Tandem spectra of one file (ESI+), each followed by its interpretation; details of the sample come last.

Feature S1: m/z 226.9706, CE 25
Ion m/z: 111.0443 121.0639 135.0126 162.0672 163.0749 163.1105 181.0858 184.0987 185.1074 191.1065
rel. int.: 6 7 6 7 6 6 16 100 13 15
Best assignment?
Not annotated. Retention time: 124 s.

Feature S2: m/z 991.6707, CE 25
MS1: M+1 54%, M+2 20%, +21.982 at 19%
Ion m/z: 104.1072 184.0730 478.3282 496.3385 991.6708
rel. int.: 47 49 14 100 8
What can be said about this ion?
The ion is C48H101N2O14P2+. Retention time: 124 s.
Peaks: m/z 991.6708 precursor; m/z 478.3282 C24H49NO6P+; m/z 184.0730 C5H15NO4P+; m/z 104.1072 C5H14NO+

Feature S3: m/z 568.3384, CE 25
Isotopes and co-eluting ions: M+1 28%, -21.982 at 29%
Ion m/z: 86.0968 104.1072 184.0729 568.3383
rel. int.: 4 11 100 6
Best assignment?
[M+H]+ of LPC 22:6, C30H50NO7P (rule-based lipid annotation). Retention time: 125 s.
Peaks: m/z 568.3383 precursor; m/z 184.0729 C5H15NO4P+; m/z 104.1072 C5H14NO+; m/z 86.0968 C5H12N+

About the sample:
Sample origin: Mus musculus
Instrument: Thermo Q Exactive Plus Orbitrap
Material: liver
Treatment: 24 h fasting then N-acetylcysteine
Time: 3 h NAC
Method: positive mode, reversed phase C18
Genotype: wild type
This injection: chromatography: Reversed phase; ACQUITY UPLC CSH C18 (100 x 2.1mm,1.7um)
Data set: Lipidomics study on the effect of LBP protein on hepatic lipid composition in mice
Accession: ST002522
